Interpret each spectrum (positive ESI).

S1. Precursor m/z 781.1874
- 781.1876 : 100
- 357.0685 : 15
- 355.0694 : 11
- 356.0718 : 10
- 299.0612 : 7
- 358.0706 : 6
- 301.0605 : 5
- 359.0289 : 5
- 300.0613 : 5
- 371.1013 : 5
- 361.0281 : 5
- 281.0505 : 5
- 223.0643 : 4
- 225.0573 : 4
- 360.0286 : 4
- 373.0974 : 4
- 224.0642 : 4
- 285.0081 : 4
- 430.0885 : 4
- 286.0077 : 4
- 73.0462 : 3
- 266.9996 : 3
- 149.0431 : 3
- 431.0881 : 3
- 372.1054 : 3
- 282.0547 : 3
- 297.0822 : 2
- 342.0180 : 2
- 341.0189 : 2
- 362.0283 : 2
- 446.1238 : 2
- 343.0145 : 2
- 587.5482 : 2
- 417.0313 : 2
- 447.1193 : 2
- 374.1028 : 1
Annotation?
No confident match or formula. It comes off at 10.0 min.

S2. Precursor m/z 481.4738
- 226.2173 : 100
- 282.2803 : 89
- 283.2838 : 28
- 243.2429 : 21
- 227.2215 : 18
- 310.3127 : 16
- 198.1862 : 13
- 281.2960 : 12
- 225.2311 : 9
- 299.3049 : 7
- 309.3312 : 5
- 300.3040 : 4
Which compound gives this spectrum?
Ion C30H61N2O2+, likely [M+H]+ of C30H60N2O2; structure open. It comes off at 10.1 min.
Structure candidates for C30H60N2O2 [M+H]+, most likely first: CCCCCCCCCCCCCCCC(=O)NCCNC(=O)CCCCCCCCCCC (in silico): 0.18 | other: 0.82
Peak assignments: m/z 198.1862 C12H24NO+ | m/z 226.2173 C14H28NO+ | m/z 243.2429 C14H31N2O+ | m/z 281.2960 C18H37N2+ | m/z 282.2803 C18H36NO+ | m/z 299.3049 C18H39N2O+

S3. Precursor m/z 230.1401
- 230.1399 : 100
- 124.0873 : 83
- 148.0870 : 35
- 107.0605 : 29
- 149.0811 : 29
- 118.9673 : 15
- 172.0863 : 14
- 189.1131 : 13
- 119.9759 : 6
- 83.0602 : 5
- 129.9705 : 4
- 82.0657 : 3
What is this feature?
Ion formula C12H16N5+; adduct and structure open. It comes off at 12.2 min.
Peak assignments: m/z 82.0657 C5H8N+ | m/z 83.0602 C4H7N2+ | m/z 107.0605 C6H7N2+ | m/z 124.0873 C6H10N3+ | m/z 148.0870 C8H10N3+ | m/z 172.0863 C10H10N3+ | m/z 189.1131 C10H13N4+ | m/z 230.1399 C12H16N5+ (precursor)

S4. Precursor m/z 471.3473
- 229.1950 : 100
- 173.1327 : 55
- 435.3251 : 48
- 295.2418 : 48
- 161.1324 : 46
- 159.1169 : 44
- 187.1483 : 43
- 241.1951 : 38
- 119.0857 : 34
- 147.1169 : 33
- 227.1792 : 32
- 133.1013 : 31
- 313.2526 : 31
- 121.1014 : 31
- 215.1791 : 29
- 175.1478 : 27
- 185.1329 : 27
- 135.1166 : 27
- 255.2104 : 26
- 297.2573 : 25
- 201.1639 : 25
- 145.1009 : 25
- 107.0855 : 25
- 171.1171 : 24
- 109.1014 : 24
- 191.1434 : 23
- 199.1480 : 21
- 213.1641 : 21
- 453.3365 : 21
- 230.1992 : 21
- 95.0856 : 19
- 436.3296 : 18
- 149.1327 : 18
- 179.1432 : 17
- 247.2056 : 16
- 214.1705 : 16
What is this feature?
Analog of Trametenolic acid (CC(C)=CCCC(C(=O)O)C1CCC2(C)C3=C(CCC12C)C1(C)CCC(O)C(C)(C)C1CC3); mass difference +13.9793, +O -H2. So [M+H]+ of C30H46O4. Likely change: CH2 oxidized to a carbonyl. The scaffold is a hypothesis. It comes off at 7.9 min.
Peak assignments: m/z 95.0856 C7H11+ | m/z 107.0855 C8H11+ | m/z 109.1014 C8H13+ | m/z 119.0857 C9H11+ | m/z 121.1014 C9H13+ | m/z 133.1013 C10H13+ | m/z 135.1166 C10H15+ | m/z 145.1009 C11H13+ | m/z 147.1169 C11H15+ | m/z 149.1327 C11H17+ | m/z 159.1169 C12H15+ | m/z 161.1324 C12H17+ | m/z 171.1171 C13H15+ | m/z 173.1327 C13H17+ | m/z 175.1478 C13H19+ | m/z 185.1329 C14H17+ | m/z 187.1483 C14H19+ | m/z 191.1434 C13H19O+ | m/z 199.1480 C15H19+ | m/z 201.1639 C15H21+ | m/z 213.1641 C16H21+ | m/z 215.1791 C16H23+ | m/z 227.1792 C17H23+ | m/z 229.1950 C17H25+ | m/z 241.1951 C18H25+ | m/z 247.2056 C17H27O+ | m/z 255.2104 C19H27+ | m/z 295.2418 C22H31+ | m/z 297.2573 C22H33+ | m/z 313.2526 C22H33O+ | m/z 435.3251 C30H43O2+ | m/z 453.3365 C30H45O3+

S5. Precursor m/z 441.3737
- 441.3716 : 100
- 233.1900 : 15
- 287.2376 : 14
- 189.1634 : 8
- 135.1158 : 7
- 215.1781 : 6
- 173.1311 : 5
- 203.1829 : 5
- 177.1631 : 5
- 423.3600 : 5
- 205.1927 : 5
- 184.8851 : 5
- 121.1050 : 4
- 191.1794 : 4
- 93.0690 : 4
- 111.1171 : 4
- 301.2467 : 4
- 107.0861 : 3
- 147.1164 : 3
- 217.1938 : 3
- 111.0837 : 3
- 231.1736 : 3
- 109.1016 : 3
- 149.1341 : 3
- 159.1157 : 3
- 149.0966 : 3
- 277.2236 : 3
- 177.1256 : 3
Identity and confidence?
Ion formula C30H49O2+; adduct and structure open. Likely class: Prenol lipids. It comes off at 8.9 min.
Peak assignments: m/z 93.0690 C7H9+ | m/z 107.0861 C8H11+ | m/z 109.1016 C8H13+ | m/z 111.1171 C8H15+ | m/z 147.1164 C11H15+ | m/z 149.0966 C10H13O+ | m/z 177.1631 C13H21+ | m/z 189.1634 C14H21+ | m/z 191.1794 C14H23+ | m/z 231.1736 C16H23O+ | m/z 233.1900 C16H25O+ | m/z 287.2376 C20H31O+ | m/z 441.3716 C30H49O2+ (precursor)

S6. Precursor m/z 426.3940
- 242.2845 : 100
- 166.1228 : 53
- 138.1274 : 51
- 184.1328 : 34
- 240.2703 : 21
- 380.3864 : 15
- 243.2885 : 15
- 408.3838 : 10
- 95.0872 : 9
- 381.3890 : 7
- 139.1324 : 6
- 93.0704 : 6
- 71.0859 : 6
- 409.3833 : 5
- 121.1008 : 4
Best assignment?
Ion C26H52NO3+, likely [M+H]+ of C26H51NO3; structure open. Likely class: Fatty Acyls. It comes off at 8.7 min.
Structure candidates for C26H51NO3 [M+H]+, most likely first: CCCCCCCCCCCCCCCCNC(=O)CCCCCCCCC(=O)O (in silico): 0.18 | other: 0.82
Peak assignments: m/z 71.0859 C5H11+ | m/z 93.0704 C7H9+ | m/z 121.1008 C9H13+ | m/z 138.1274 C9H16N+ | m/z 166.1228 C10H16NO+ | m/z 184.1328 C10H18NO2+ | m/z 242.2845 C16H36N+ | m/z 408.3838 C26H50NO2+

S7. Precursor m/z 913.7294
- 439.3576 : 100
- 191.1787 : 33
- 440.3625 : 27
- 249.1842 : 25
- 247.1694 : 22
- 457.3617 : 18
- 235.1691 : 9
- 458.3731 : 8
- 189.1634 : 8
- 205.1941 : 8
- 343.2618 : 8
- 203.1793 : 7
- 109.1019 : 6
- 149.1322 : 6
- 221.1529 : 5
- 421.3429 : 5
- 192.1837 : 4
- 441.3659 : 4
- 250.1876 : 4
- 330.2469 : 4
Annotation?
Ion formula C60H97O6+; adduct and structure open. It comes off at 8.8 min.
Peak assignments: m/z 109.1019 C8H13+ | m/z 149.1322 C11H17+ | m/z 189.1634 C14H21+ | m/z 191.1787 C14H23+ | m/z 203.1793 C15H23+ | m/z 221.1529 C14H21O2+ | m/z 235.1691 C15H23O2+ | m/z 247.1694 C16H23O2+ | m/z 249.1842 C16H25O2+ | m/z 343.2618 C23H35O2+ | m/z 439.3576 C30H47O2+

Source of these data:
Species: Acinonyx jubatus
MS platform: maXis
Preparation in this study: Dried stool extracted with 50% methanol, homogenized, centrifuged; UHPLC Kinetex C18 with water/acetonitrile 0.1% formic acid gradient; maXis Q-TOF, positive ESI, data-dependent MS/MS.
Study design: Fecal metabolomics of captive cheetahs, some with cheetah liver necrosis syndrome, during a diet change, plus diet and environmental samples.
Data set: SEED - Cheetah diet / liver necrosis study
